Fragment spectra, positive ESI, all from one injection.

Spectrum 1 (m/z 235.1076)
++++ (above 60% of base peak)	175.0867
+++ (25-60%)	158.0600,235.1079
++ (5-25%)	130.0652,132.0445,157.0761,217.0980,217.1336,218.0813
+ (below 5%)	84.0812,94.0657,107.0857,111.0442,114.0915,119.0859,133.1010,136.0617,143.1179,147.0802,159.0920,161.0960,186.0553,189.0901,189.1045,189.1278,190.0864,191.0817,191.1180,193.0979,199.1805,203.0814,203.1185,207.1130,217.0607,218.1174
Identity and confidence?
Ion C12H15N2O3+, likely [M+H]+ of C12H14N2O3; structure open. (p = 0.92). Observed at 171 s.
Candidates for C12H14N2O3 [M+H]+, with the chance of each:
  COC(=O)C(N)CC1C(=O)Nc2ccccc21 (in silico) 0.15
  COC(=O)CC1c2ccccc2NC(=O)C1N 0.05
  COC(=O)C1CC2c3ccccc3NOC2N1 0.05
  COC(=O)C1CC2(O)c3ccccc3NC2N1 0.05
  not listed 0.70
Assigned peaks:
  m/z 130.0652 C9H8N+ loss of C3H7NO3
  m/z 132.0445 C8H6NO+ loss of C4H9NO2
  m/z 157.0761 C10H9N2+ loss of C2H6O3
  m/z 158.0600 C10H8NO+ loss of C2H7NO2
  m/z 175.0867 C10H11N2O+ loss of C2H4O2
  m/z 217.0980 C12H13N2O2+ loss of H2O
  m/z 218.0813 C12H12NO3+ loss of NH3
  m/z 235.1079 precursor

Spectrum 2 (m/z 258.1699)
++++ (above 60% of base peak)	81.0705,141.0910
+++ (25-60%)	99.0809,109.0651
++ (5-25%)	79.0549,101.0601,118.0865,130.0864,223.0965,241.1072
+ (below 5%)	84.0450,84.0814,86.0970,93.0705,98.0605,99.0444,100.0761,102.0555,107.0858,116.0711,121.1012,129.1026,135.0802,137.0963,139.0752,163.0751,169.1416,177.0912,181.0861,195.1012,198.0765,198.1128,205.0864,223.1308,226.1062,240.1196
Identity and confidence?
Ion formula C13H24NO4+; adduct and structure open. (p = 0.99). Observed at 234 s.
Assigned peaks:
  m/z 79.0549 C6H7+ loss of C7H17NO4
  m/z 81.0705 C6H9+ loss of C7H15NO4
  m/z 98.0605 C5H8NO+ loss of C8H16O3
  m/z 99.0444 C5H7O2+ loss of C8H17NO2
  m/z 99.0809 C6H11O+ loss of C7H13NO3
  m/z 100.0761 C5H10NO+ loss of C8H14O3
  m/z 101.0601 C5H9O2+ loss of C8H15NO2
  m/z 102.0555 C4H8NO2+ loss of C9H16O2
  m/z 109.0651 C7H9O+ loss of C6H15NO3
  m/z 118.0865 C5H12NO2+ loss of C8H12O2
  m/z 130.0864 C6H12NO2+ loss of C7H12O2
  m/z 141.0910 C8H13O2+ loss of C5H11NO2

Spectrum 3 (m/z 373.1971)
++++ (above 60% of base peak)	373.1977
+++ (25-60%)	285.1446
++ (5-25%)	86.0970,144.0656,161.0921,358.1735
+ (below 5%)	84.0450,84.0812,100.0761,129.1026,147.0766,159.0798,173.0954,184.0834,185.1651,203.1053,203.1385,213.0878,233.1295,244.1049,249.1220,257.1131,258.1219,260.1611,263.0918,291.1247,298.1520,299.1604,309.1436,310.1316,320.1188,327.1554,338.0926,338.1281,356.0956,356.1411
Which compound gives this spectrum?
Ion C17H29N2O7+, likely [M+H]+ of C17H28N2O7; structure open. (p = 0.96). Observed at 168 s.
Assigned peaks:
  m/z 84.0450 C4H6NO+
  m/z 86.0970 C5H12N+
  m/z 129.1026 C6H13N2O+
  m/z 144.0656 C6H10NO3+
  m/z 161.0921 C6H13N2O3+
  m/z 185.1651 C10H21N2O+ loss of C7H8O6
  m/z 285.1446 C13H21N2O5+ loss of C4H8O2
  m/z 299.1604 C14H23N2O5+ loss of C3H6O2
  m/z 373.1977 precursor

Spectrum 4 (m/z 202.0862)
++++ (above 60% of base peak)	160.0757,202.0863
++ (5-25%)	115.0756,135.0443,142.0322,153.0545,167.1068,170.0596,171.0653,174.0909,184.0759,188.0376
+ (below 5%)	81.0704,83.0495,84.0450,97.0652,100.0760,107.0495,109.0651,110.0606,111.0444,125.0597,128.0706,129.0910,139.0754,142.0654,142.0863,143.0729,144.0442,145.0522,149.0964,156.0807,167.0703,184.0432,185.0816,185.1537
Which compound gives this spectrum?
Ion formula C12H12NO2+; adduct and structure open. (p = 0.99). Observed at 240 s.
Assigned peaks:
  m/z 107.0495 C7H7O+ loss of C5H5NO
  m/z 111.0444 C6H7O2+ loss of C6H5N
  m/z 125.0597 C7H9O2+ loss of C5H3N
  m/z 135.0443 C8H7O2+ loss of C4H5N
  m/z 160.0757 C10H10NO+ loss of C2H2O
  m/z 170.0596 C11H8NO+ loss of CH4O
  m/z 184.0759 C12H10NO+ loss of H2O
  m/z 202.0863 precursor

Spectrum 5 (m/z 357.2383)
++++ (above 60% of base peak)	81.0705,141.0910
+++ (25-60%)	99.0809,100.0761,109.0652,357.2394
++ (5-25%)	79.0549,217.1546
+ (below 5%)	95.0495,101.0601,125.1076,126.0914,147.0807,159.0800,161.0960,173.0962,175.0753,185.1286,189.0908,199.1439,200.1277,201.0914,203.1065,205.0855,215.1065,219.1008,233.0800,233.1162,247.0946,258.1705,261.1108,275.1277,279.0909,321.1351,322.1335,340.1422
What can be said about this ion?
Ion formula C18H33N2O5+; adduct and structure open. (p = 0.93). Observed at 245 s.
Assigned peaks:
  m/z 79.0549 C6H7+
  m/z 81.0705 C6H9+
  m/z 99.0809 C6H11O+
  m/z 100.0761 C5H10NO+
  m/z 101.0601 C5H9O2+
  m/z 109.0652 C7H9O+
  m/z 126.0914 C7H12NO+
  m/z 141.0910 C8H13O2+
  m/z 217.1546 C10H21N2O3+ loss of C8H12O2
  m/z 357.2394 precursor

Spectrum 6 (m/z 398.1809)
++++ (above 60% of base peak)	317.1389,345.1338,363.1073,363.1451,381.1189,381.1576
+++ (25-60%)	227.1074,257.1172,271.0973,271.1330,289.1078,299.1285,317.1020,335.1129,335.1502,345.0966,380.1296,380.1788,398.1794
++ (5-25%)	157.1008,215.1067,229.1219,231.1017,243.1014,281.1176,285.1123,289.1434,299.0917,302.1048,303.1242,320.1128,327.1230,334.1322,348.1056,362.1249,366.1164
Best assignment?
No confident match or formula. Observed at 235 s.

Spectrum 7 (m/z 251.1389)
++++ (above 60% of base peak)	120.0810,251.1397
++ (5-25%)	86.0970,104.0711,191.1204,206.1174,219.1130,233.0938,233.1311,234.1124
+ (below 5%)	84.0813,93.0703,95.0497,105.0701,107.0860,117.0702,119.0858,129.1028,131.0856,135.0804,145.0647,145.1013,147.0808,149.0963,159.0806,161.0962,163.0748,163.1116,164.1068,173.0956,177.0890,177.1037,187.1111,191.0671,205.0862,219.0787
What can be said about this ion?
Ion formula C13H19N2O3+; adduct and structure open. Class: Carboxylic acids and derivatives. (p = 1.00). Observed at 211 s.
Assigned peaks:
  m/z 86.0970 C5H12N+ loss of C8H7NO3
  m/z 104.0711 C4H10NO2+ loss of C9H9NO
  m/z 105.0701 C8H9+ loss of C5H10N2O3
  m/z 120.0810 C8H10N+ loss of C5H9NO3
  m/z 177.1037 C10H13N2O+ loss of C3H6O2
  m/z 206.1174 C12H16NO2+ loss of CH3NO
  m/z 219.1130 C12H15N2O2+ loss of CH4O
  m/z 234.1124 C13H16NO3+ loss of NH3
  m/z 251.1397 precursor

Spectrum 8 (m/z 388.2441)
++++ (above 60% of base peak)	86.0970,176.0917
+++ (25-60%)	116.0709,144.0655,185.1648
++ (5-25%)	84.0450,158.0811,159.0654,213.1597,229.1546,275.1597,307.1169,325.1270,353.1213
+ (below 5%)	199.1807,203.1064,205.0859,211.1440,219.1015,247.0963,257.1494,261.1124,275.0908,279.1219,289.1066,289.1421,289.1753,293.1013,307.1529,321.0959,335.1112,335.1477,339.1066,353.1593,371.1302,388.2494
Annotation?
Ion C18H34N3O6+, likely [M+H]+ of C18H33N3O6; structure open. (p = 0.99). Observed at 268 s.
Assigned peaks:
  m/z 84.0450 C4H6NO+
  m/z 86.0970 C5H12N+
  m/z 116.0709 C5H10NO2+
  m/z 144.0655 C6H10NO3+
  m/z 158.0811 C7H12NO3+
  m/z 159.0654 C7H11O4+
  m/z 176.0917 C7H14NO4+
  m/z 185.1648 C10H21N2O+
  m/z 211.1440 C11H19N2O2+ loss of C7H15NO4
  m/z 213.1597 C11H21N2O2+ loss of C7H13NO4
  m/z 229.1546 C11H21N2O3+ loss of C7H13NO3
  m/z 388.2494 precursor

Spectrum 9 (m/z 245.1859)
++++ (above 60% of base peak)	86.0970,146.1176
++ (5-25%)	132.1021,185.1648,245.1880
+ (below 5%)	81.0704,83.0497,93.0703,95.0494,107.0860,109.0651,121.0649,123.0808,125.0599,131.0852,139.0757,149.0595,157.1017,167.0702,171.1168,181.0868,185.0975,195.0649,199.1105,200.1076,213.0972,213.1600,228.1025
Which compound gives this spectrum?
Ion C12H25N2O3+, likely [M+H]+ of C12H24N2O3; structure open. (p = 0.99). Observed at 251 s.
Candidates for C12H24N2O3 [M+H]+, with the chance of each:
  COC(=O)C(CC(C)C)NC(=O)C(N)C(C)C 0.12
  not listed 0.88
Assigned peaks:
  m/z 86.0970 C5H12N+ loss of C7H13NO3
  m/z 132.1021 C6H14NO2+ loss of C6H11NO
  m/z 146.1176 C7H16NO2+ loss of C5H9NO
  m/z 185.1648 C10H21N2O+ loss of C2H4O2
  m/z 245.1880 precursor

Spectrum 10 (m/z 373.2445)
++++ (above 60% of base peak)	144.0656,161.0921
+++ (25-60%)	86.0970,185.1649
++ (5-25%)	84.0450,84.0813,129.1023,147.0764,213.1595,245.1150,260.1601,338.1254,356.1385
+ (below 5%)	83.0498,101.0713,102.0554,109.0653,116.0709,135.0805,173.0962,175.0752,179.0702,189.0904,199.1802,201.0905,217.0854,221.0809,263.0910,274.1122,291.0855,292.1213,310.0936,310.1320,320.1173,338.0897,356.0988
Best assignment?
Ion C17H33N4O5+, likely [M+H]+ of C17H32N4O5; structure open. (p = 0.97). Observed at 181 s.
Assigned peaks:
  m/z 84.0450 C4H6NO+
  m/z 84.0813 C5H10N+
  m/z 86.0970 C5H12N+
  m/z 101.0713 C4H9N2O+
  m/z 116.0709 C5H10NO2+
  m/z 129.1023 C6H13N2O+
  m/z 144.0656 C6H10NO3+
  m/z 147.0764 C5H11N2O3+
  m/z 161.0921 C6H13N2O3+
  m/z 185.1649 C10H21N2O+ loss of C7H12N2O4
  m/z 213.1595 C11H21N2O2+ loss of C6H12N2O3
  m/z 245.1150 C10H17N2O5+ loss of C7H16N2

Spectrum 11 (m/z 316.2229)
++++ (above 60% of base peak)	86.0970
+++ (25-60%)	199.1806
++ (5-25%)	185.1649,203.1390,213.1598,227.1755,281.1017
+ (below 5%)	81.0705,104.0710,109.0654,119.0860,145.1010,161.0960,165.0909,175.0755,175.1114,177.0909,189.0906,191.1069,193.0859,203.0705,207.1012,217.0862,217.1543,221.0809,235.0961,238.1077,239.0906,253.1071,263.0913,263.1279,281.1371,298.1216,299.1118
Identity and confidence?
Ion C15H30N3O4+, likely [M+H]+ of C15H29N3O4; structure open. (p = 0.96). Observed at 216 s.
Assigned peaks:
  m/z 86.0970 C5H12N+
  m/z 185.1649 C10H21N2O+ loss of C5H9NO3
  m/z 199.1806 C11H23N2O+ loss of C4H7NO3
  m/z 203.1390 C9H19N2O3+ loss of C6H11NO
  m/z 213.1598 C11H21N2O2+ loss of C4H9NO2
  m/z 227.1755 C12H23N2O2+ loss of C3H7NO2

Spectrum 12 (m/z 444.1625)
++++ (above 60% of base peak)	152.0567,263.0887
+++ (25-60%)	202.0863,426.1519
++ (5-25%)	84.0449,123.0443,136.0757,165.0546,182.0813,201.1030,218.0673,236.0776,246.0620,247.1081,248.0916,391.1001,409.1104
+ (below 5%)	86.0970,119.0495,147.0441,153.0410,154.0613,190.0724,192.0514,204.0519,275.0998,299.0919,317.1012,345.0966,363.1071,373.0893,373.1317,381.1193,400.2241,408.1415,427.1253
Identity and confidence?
Ion C19H22N7O6+, likely [M+H]+ of C19H21N7O6; structure open. Class: Carboxylic acids and derivatives. (p = 0.95). Observed at 148 s.
Assigned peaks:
  m/z 84.0449 C4H6NO+
  m/z 123.0443 C7H7O2+
  m/z 136.0757 C8H10NO+
  m/z 147.0441 C9H7O2+
  m/z 165.0546 C9H9O3+
  m/z 182.0813 C9H12NO3+
  m/z 201.1030 C12H13N2O+
  m/z 202.0863 C12H12NO2+
  m/z 236.0776 C9H10N5O3+
  m/z 246.0620 C10H8N5O3+ loss of C9H14N2O3
  m/z 247.1081 C13H15N2O3+ loss of C6H7N5O3
  m/z 263.0887 C10H11N6O3+ loss of C9H11NO3

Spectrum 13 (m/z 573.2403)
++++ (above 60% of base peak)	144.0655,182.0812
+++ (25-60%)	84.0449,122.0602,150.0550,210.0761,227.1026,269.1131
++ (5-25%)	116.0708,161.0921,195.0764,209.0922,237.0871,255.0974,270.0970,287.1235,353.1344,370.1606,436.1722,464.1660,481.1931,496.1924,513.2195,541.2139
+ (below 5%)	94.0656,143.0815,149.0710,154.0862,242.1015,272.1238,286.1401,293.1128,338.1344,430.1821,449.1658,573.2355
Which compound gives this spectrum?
Ion formula C24H37N4O12+; adduct and structure open. Class: Carboxylic acids and derivatives. (p = 0.91). Observed at 242 s.
Assigned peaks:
  m/z 84.0449 C4H6NO+
  m/z 116.0708 C5H10NO2+
  m/z 122.0602 C7H8NO+
  m/z 144.0655 C6H10NO3+
  m/z 150.0550 C8H8NO2+
  m/z 161.0921 C6H13N2O3+
  m/z 182.0812 C9H12NO3+
  m/z 195.0764 C9H11N2O3+
  m/z 209.0922 C10H13N2O3+
  m/z 210.0761 C10H12NO4+
  m/z 227.1026 C10H15N2O4+
  m/z 237.0871 C11H13N2O4+
  m/z 255.0974 C11H15N2O5+
  m/z 436.1722 C20H26N3O8+ loss of C4H11NO4
  m/z 481.1931 C21H29N4O9+ loss of C3H8O3
  m/z 513.2195 C22H33N4O10+ loss of C2H4O2
  m/z 573.2355 precursor

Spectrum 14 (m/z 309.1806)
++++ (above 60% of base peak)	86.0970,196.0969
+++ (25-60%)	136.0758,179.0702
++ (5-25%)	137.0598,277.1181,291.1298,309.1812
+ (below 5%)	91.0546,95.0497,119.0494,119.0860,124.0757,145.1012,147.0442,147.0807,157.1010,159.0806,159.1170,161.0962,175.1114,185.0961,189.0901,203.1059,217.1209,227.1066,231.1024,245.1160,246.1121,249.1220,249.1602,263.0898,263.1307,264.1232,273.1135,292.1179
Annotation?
Ion C16H25N2O4+, likely [M+H]+ of C16H24N2O4; structure open. (p = 0.99). Observed at 253 s.
Candidates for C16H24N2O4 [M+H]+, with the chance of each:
  COC(=O)C(Cc1ccc(O)cc1)NC(=O)C(N)CC(C)C 0.18
  not listed 0.82
Assigned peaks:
  m/z 86.0970 C5H12N+
  m/z 119.0494 C8H7O+ loss of C8H18N2O3
  m/z 136.0758 C8H10NO+ loss of C8H15NO3
  m/z 137.0598 C8H9O2+ loss of C8H16N2O2
  m/z 147.0442 C9H7O2+ loss of C7H18N2O2
  m/z 179.0702 C10H11O3+ loss of C6H14N2O
  m/z 196.0969 C10H14NO3+ loss of C6H11NO
  m/z 309.1812 precursor

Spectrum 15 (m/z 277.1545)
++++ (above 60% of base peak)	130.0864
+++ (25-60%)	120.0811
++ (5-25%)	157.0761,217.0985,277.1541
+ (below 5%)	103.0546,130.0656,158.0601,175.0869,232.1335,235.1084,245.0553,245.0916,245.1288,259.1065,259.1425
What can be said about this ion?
Ion formula C15H21N2O3+; adduct and structure open. Class: Carboxylic acids and derivatives. (p = 0.98). Observed at 263 s.
Assigned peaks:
  m/z 120.0811 C8H10N+ loss of C7H11NO3
  m/z 130.0864 C6H12NO2+ loss of C9H9NO
  m/z 157.0761 C10H9N2+ loss of C5H12O3
  m/z 175.0869 C10H11N2O+ loss of C5H10O2
  m/z 217.0985 C12H13N2O2+ loss of C3H8O
  m/z 277.1541 precursor

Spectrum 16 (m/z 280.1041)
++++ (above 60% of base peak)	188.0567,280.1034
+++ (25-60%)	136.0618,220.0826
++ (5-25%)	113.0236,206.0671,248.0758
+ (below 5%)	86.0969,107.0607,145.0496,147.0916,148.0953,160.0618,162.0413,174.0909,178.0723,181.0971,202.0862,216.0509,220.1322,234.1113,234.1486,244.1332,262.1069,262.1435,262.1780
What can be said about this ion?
Ion C11H14N5O4+, likely [M+H]+ of C11H13N5O4; structure open. (p = 0.97). Observed at 195 s.
Candidates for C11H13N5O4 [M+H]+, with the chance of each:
  COC(=O)CC(Nc1ncnc2nc[nH]c12)C(=O)OC (in silico) 0.17
  not listed 0.83
Assigned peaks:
  m/z 113.0236 C5H5O3+ loss of C6H9N5O
  m/z 188.0567 C8H6N5O+ loss of C3H8O3
  m/z 206.0671 C8H8N5O2+ loss of C3H6O2
  m/z 280.1034 precursor

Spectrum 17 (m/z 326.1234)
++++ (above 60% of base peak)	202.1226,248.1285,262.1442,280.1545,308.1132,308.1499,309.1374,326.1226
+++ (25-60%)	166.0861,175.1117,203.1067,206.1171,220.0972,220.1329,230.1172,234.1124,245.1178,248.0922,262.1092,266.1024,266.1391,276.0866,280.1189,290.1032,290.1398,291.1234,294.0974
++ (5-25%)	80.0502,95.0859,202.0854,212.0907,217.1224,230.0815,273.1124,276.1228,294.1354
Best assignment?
Ion formula C15H20NO7+; adduct and structure open. (p = 0.96). Observed at 231 s.
Assigned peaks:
  m/z 80.0502 C5H6N+
  m/z 95.0859 C7H11+
  m/z 166.0861 C9H12NO2+ loss of C6H8O5
  m/z 175.1117 C12H15O+ loss of C3H5NO6
  m/z 202.1226 C13H16NO+ loss of C2H4O6
  m/z 203.1067 C13H15O2+ loss of C2H5NO5
  m/z 217.1224 C14H17O2+ loss of CH3NO5
  m/z 220.0972 C12H14NO3+ loss of C3H6O4
  m/z 230.0815 C13H12NO3+ loss of C2H8O4
  m/z 234.1124 C13H16NO3+ loss of C2H4O4
  m/z 248.0922 C13H14NO4+ loss of C2H6O3
  m/z 248.1285 C14H18NO3+ loss of CH2O4
  m/z 262.1092 C14H16NO4+ loss of CH2O2 + H2O
  m/z 266.1024 C13H16NO5+ loss of C2H4O2
  m/z 276.0866 C14H14NO5+ loss of CH6O2
  m/z 280.1189 C14H18NO5+ loss of CH2O2
  m/z 290.1032 C15H16NO5+ loss of 2 H2O
  m/z 294.0974 C14H16NO6+ loss of CH4O
  m/z 308.1132 C15H18NO6+ loss of H2O
  m/z 326.1226 precursor

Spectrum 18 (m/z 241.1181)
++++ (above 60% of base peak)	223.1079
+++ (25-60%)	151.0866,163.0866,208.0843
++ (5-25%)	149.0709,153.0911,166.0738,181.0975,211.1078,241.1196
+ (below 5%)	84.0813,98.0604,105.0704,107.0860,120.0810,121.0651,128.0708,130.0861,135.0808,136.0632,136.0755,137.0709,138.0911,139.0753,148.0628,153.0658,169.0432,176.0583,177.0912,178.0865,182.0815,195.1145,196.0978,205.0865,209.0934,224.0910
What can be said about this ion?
Ion C11H17N2O4+, likely [M+H]+ of C11H16N2O4; structure open. Class: Benzene and substituted derivatives. (p = 0.98). Observed at 139 s.
Assigned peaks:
  m/z 135.0808 C9H11O+ loss of C2H6N2O3
  m/z 149.0709 C8H9N2O+ loss of C3H8O3
  m/z 151.0866 C8H11N2O+ loss of C3H6O3
  m/z 153.0911 C9H13O2+ loss of C2H4N2O2
  m/z 163.0866 C9H11N2O+ loss of C2H6O3
  m/z 181.0975 C9H13N2O2+ loss of C2H4O2
  m/z 208.0843 C10H12N2O3+•
  m/z 211.1078 C10H15N2O3+ loss of CH2O
  m/z 223.1079 C11H15N2O3+ loss of H2O
  m/z 241.1196 precursor

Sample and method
Source given for the study: environmental samples
Instrument: Q Exactive
Preparation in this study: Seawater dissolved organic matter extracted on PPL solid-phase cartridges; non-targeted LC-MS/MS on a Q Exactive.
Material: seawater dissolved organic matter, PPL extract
Extract: PPL solid-phase extraction
Setting: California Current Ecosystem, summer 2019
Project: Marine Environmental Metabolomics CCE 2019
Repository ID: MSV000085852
